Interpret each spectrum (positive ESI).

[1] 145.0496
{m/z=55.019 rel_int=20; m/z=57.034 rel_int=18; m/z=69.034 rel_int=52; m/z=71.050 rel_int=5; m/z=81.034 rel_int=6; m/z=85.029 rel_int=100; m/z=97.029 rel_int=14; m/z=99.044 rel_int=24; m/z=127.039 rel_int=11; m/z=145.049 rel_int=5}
The ion is C6H9O4+. CE 27.5.
Peak formulas, by exact mass: 55.019 C3H3O+ (C3H6O3 lost); 57.034 C3H5O+ (C3H4O3 lost); 69.034 C4H5O+ (C2H4O3 lost); 71.050 C4H7O+ (C2H2O3 lost); 81.034 C5H5O+ (CH2O2 + H2O lost); 85.029 C4H5O2+ (C2H4O2 lost); 97.029 C5H5O2+ (CH4O2 lost); 99.044 C5H7O2+ (CH2O2 lost); 127.039 C6H7O3+ (H2O lost); 145.049 precursor

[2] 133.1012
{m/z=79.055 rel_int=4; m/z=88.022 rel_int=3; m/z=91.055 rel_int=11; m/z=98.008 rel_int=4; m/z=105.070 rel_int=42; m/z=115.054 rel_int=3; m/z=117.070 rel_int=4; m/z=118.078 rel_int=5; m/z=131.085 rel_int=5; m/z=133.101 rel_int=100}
The ion is C10H13+. CE 27.5.
Peak formulas, by exact mass: 79.055 C6H7+ (C4H6 lost); 91.055 C7H7+ (C3H6 lost); 105.070 C8H9+ (C2H4 lost); 117.070 C9H9+ (CH4 lost); 118.078 C9H10+•; 133.101 precursor

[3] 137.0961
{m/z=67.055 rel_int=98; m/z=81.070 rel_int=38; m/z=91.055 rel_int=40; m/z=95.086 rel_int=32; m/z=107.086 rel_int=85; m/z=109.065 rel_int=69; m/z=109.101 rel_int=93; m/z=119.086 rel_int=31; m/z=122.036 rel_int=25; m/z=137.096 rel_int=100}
The ion is C9H13O+. CE 27.5.
Peak formulas, by exact mass: 67.055 C5H7+ (C4H6O lost); 81.070 C6H9+ (C3H4O lost); 91.055 C7H7+ (C2H6O lost); 95.086 C7H11+ (C2H2O lost); 107.086 C8H11+ (CH2O lost); 109.065 C7H9O+ (C2H4 lost); 109.101 C8H13+ (CO lost); 119.086 C9H11+ (H2O lost); 137.096 precursor

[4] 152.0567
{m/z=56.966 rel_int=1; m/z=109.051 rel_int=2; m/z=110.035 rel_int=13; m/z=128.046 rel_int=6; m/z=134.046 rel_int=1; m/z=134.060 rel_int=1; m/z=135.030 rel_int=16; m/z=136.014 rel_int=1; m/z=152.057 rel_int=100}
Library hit: guanine; C5H5N5O; [M+H]+; Nc1nc(=O)c2[nH]cnc2[nH]1. (Organoheterocyclic compounds / Imidazopyrimidines). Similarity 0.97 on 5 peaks. CE 27.5.
Peak formulas, by exact mass: 109.051 C4H5N4+ (HNCO lost); 110.035 C4H4N3O+ (CH2N2 lost); 134.046 C5H4N5+ (H2O lost); 135.030 C5H3N4O+ (NH3 lost); 152.057 precursor

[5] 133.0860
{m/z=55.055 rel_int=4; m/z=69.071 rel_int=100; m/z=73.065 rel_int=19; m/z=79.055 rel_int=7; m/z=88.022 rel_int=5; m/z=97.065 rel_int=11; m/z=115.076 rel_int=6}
Likely formula C6H12O3 ([M+H]+, ion C6H13O3+). Likely class: Hydroxy acids and derivatives. CE 27.5.
Chance of each structure for C6H12O3 [M+H]+: 6-Hydroxycaproic acid, O=C(O)CCCCCO (0.19); 5-hydroxyhexanoic acid, CC(O)CCCC(=O)O (0.13); 3-Hydroxyhexanoic acid, CCCC(O)CC(=O)O (0.05); none of these (0.63)
Peak formulas, by exact mass: 69.071 C5H9+ (CH2O2 + H2O lost); 73.065 C4H9O+ (C2H4O2 lost); 79.055 C6H7+ (3 H2O lost); 97.065 C6H9O+ (2 H2O lost); 115.076 C6H11O2+ (H2O lost)

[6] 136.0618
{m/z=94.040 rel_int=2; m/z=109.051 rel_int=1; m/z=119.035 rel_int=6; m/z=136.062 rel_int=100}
The ion is C5H6N5+. CE 27.5.
Peak formulas, by exact mass: 94.040 C4H4N3+ (CH2N2 lost); 109.051 C4H5N4+ (HCN lost); 119.035 C5H3N4+ (NH3 lost); 136.062 precursor

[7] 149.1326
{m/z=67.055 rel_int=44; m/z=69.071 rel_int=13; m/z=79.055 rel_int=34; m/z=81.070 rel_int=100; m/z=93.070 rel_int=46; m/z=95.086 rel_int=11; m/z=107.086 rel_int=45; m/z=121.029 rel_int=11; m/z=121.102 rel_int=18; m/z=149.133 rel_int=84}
The ion is C11H17+. CE 27.5.
Peak formulas, by exact mass: 67.055 C5H7+ (C6H10 lost); 69.071 C5H9+ (C6H8 lost); 79.055 C6H7+ (C5H10 lost); 81.070 C6H9+ (C5H8 lost); 93.070 C7H9+ (C4H8 lost); 95.086 C7H11+ (C4H6 lost); 107.086 C8H11+ (C3H6 lost); 121.102 C9H13+ (C2H4 lost); 149.133 precursor

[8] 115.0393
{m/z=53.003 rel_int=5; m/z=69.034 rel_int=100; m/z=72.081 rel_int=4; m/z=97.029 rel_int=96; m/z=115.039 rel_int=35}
The ion is C5H7O3+. CE 27.5.
Peak formulas, by exact mass: 53.003 C3HO+ (C2H6O2 lost); 69.034 C4H5O+ (CH2O2 lost); 97.029 C5H5O2+ (H2O lost); 115.039 precursor

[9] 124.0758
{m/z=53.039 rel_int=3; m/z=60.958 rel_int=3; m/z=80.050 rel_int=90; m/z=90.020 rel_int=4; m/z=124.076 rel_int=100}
The ion is C7H10NO+. Likely class: Pyridines and derivatives. CE 27.5.
Chance of each structure for C7H10NO [M]+: 2-pyridin-1-ium-1-ylethanol, OCC[n+]1ccccc1 (0.30); none of these (0.70)
Peak formulas, by exact mass: 80.050 C5H6N+ (C2H4O lost); 124.076 precursor

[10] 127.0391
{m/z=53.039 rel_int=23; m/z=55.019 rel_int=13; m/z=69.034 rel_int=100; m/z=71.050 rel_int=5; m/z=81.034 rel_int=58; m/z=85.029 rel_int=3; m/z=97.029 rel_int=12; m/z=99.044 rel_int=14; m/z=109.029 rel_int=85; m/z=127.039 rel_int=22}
The ion is C6H7O3+. CE 27.5.
Peak formulas, by exact mass: 53.039 C4H5+ (C2H2O3 lost); 55.019 C3H3O+ (C3H4O2 lost); 69.034 C4H5O+ (C2H2O2 lost); 71.050 C4H7O+ (C2O2 lost); 81.034 C5H5O+ (CH2O2 lost); 97.029 C5H5O2+ (CH2O lost); 99.044 C5H7O2+ (CO lost); 109.029 C6H5O2+ (H2O lost); 127.039 precursor

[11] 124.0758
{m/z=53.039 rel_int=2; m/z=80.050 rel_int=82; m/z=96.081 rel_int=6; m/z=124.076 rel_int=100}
The ion is C7H10NO+. Likely class: Pyridines and derivatives. CE 27.5.
Peak formulas, by exact mass: 80.050 C5H6N+ (C2H4O lost); 96.081 C6H10N+ (CO lost); 124.076 precursor

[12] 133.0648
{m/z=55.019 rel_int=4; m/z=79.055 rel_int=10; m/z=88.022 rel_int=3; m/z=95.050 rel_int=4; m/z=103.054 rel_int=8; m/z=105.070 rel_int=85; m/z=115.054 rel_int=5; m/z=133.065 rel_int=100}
The ion is C9H9O+. CE 27.5.
Peak formulas, by exact mass: 55.019 C3H3O+ (C6H6 lost); 79.055 C6H7+ (C3H2O lost); 95.050 C6H7O+ (C3H2 lost); 103.054 C8H7+ (CH2O lost); 105.070 C8H9+ (CO lost); 115.054 C9H7+ (H2O lost); 133.065 precursor

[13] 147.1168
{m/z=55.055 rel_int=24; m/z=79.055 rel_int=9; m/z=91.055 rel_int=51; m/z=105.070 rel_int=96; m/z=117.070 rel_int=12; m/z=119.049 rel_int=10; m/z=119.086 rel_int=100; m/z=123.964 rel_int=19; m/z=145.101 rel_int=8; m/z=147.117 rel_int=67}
The ion is C11H15+. CE 27.5.
Peak formulas, by exact mass: 55.055 C4H7+ (C7H8 lost); 79.055 C6H7+ (C5H8 lost); 91.055 C7H7+ (C4H8 lost); 105.070 C8H9+ (C3H6 lost); 117.070 C9H9+ (C2H6 lost); 119.086 C9H11+ (C2H4 lost); 147.117 precursor

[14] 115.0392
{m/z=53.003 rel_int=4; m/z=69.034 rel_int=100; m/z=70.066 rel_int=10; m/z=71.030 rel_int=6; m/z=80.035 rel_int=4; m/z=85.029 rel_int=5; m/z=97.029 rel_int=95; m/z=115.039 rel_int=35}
The ion is C5H7O3+. CE 27.5.
Peak formulas, by exact mass: 53.003 C3HO+ (C2H6O2 lost); 69.034 C4H5O+ (CH2O2 lost); 85.029 C4H5O2+ (CH2O lost); 97.029 C5H5O2+ (H2O lost); 115.039 precursor

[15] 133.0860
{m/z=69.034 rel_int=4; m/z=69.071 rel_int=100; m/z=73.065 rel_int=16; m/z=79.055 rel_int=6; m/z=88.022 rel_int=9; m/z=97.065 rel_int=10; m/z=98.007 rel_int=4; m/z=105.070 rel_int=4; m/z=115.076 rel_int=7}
Likely formula C6H12O3 ([M+H]+, ion C6H13O3+). Likely class: Hydroxy acids and derivatives. CE 27.5.
Chance of each structure for C6H12O3 [M+H]+: 6-Hydroxycaproic acid, O=C(O)CCCCCO (0.19); 5-hydroxyhexanoic acid, CC(O)CCCC(=O)O (0.13); 3-Hydroxyhexanoic acid, CCCC(O)CC(=O)O (0.05); none of these (0.63)
Peak formulas, by exact mass: 69.071 C5H9+ (CH2O2 + H2O lost); 73.065 C4H9O+ (C2H4O2 lost); 79.055 C6H7+ (3 H2O lost); 97.065 C6H9O+ (2 H2O lost); 115.076 C6H11O2+ (H2O lost)

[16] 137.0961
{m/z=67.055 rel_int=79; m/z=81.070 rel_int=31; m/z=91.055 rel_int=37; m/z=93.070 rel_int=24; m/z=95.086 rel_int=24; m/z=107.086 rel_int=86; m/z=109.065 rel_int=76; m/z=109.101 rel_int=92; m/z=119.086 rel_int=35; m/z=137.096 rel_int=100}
The ion is C9H13O+. CE 27.5.
Chance of each structure for C9H12O [M+H]+: 4-Ethyl-2-methylphenol, CCc1ccc(O)c(C)c1 (0.05); 2-Ethyl-6-methylphenol, CCc1cccc(C)c1O (0.04); Cc1ccc(C(C)O)cc1 (0.04); 2-Ethyl-4-methylphenol, CCc1cc(C)ccc1O (0.03); none of these (0.84)
Peak formulas, by exact mass: 67.055 C5H7+ (C4H6O lost); 81.070 C6H9+ (C3H4O lost); 91.055 C7H7+ (C2H6O lost); 93.070 C7H9+ (C2H4O lost); 95.086 C7H11+ (C2H2O lost); 107.086 C8H11+ (CH2O lost); 109.065 C7H9O+ (C2H4 lost); 109.101 C8H13+ (CO lost); 119.086 C9H11+ (H2O lost); 137.096 precursor

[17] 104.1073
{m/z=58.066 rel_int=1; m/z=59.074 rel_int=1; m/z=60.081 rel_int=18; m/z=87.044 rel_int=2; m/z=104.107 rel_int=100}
Best structure, with high confidence: Choline, C[N+](C)(C)CCO (C5H14NO, [M]+). Likely class: Organonitrogen compounds. CE 27.5.
Chance of each structure for C5H14NO [M]+: Choline, C[N+](C)(C)CCO (0.93); none of these (0.07)
Peak formulas, by exact mass: 58.066 C3H8N+ dimethyliminium; 60.081 C3H10N+ protonated trimethylamine; 104.107 precursor

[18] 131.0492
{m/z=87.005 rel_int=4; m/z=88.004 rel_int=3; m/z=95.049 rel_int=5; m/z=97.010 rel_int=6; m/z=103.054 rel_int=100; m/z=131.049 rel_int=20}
The ion is C9H7O+. CE 27.5.
Chance of each structure for C9H8O2 [M+H-H2O]+: Cinnamic acid, O=C(O)C=Cc1ccccc1 (0.30); none of these (0.70)
Peak formulas, by exact mass: 103.054 C8H7+ (CO lost); 131.049 precursor

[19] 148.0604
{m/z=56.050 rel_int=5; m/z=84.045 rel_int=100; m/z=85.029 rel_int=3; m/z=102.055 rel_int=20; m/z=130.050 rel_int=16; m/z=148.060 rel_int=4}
Putatively glutamic acid (C5H9NO4, [M+H]+): NC(CCC(=O)O)C(=O)O Isomers are not excluded. Class: Carboxylic acids and derivatives. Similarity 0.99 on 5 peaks. CE 27.5.
Peak formulas, by exact mass: 56.050 C3H6N+ (C2H4O4 lost); 84.045 C4H6NO+ (CH2O2 + H2O lost); 85.029 C4H5O2+ (CH5NO2 lost); 102.055 C4H8NO2+ (CH2O2 lost); 130.050 C5H8NO3+ (H2O lost); 148.060 precursor

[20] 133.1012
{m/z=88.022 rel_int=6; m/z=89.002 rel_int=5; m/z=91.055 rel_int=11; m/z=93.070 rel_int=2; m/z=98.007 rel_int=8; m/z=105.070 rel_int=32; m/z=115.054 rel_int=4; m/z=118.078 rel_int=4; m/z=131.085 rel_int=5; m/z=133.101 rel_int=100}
The ion is C10H13+. CE 27.5.
Peak formulas, by exact mass: 91.055 C7H7+ (C3H6 lost); 93.070 C7H9+ (C3H4 lost); 105.070 C8H9+ (C2H4 lost); 118.078 C9H10+•; 133.101 precursor

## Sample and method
Species named by the depositors: Alsophila spinulosa
Mass spectrometer: Q Exactive
Dataset: Reference metabolome of Alsophila spinulosa, several tissues, redundant spectra removed
